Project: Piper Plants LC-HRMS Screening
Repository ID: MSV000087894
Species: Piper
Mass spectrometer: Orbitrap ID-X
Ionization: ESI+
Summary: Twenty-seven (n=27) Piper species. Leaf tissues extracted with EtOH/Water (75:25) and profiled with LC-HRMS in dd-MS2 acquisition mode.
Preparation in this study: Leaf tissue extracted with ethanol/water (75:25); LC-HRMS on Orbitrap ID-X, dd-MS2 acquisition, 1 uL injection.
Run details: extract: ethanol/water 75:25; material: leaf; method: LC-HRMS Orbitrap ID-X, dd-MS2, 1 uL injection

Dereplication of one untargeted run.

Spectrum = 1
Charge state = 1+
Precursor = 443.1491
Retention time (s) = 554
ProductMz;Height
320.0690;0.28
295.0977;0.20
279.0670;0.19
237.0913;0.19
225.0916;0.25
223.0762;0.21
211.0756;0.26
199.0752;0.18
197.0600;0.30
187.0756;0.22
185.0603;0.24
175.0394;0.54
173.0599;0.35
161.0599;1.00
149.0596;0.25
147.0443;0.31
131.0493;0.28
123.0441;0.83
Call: C27H23O6+; most likely C27H22O6 as [M+H]+. No structure assigned. (p = 0.90).
Peak formulas, by exact mass: 237.0913 C16H13O2+ | 225.0916 C15H13O2+ | 211.0756 C14H11O2+ | 199.0752 C13H11O2+ | 197.0600 C13H9O2+ | 187.0756 C12H11O2+ | 185.0603 C12H9O2+ | 175.0394 C10H7O3+ | 173.0599 C11H9O2+ | 161.0599 C10H9O2+ | 149.0596 C9H9O2+ | 147.0443 C9H7O2+ | 131.0493 C9H7O+ | 123.0441 C7H7O2+
Candidates for C27H22O6 [M+H]+, with the chance of each: Mulberrofuran H, CC12C=C(c3c(O)cc(-c4cc5ccc(O)cc5o4)cc3O)CC(C1)c1ccc(O)cc1O2 (49%) | not listed (51%)

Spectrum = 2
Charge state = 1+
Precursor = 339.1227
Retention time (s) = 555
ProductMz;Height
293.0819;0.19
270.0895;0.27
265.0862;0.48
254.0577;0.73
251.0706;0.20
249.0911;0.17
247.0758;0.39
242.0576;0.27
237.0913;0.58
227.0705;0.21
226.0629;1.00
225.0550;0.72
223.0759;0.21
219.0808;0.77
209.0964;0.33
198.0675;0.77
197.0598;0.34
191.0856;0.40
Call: The ion is C20H19O5+. (p = 0.99).
Peak formulas, by exact mass: 265.0862 C17H13O3+ loss of C3H6O2 | 254.0577 C15H10O4+• | 251.0706 C16H11O3+ loss of C4H8O2 | 249.0911 C17H13O2+ loss of C3H6O3 | 247.0758 C17H11O2+ loss of C3H8O3 | 242.0576 C14H10O4+• | 237.0913 C16H13O2+ | 227.0705 C14H11O3+ | 226.0629 C14H10O3+• | 225.0550 C14H9O3+ | 223.0759 C15H11O2+ | 219.0808 C16H11O+ | 209.0964 C15H13O+ | 198.0675 C13H10O2+• | 197.0598 C13H9O2+ | 191.0856 C15H11+

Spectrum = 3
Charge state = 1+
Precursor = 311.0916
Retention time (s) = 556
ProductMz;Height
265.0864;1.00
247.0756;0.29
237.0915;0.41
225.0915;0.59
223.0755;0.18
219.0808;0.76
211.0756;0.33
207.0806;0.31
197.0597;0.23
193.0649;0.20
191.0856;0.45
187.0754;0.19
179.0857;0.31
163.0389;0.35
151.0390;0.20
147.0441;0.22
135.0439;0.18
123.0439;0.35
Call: The ion is C18H15O5+. (p = 1.00).
Peak formulas, by exact mass: 265.0864 C17H13O3+ loss of CH2O2 | 247.0756 C17H11O2+ loss of CH2O2 + H2O | 237.0915 C16H13O2+ loss of C2H2O3 | 225.0915 C15H13O2+ loss of C3H2O3 | 223.0755 C15H11O2+ loss of C3H4O3 | 219.0808 C16H11O+ loss of C2H4O4 | 211.0756 C14H11O2+ | 207.0806 C15H11O+ | 197.0597 C13H9O2+ | 193.0649 C14H9O+ | 191.0856 C15H11+ | 187.0754 C12H11O2+ | 179.0857 C14H11+ | 163.0389 C9H7O3+ | 151.0390 C8H7O3+ | 147.0441 C9H7O2+ | 135.0439 C8H7O2+ | 123.0439 C7H7O2+
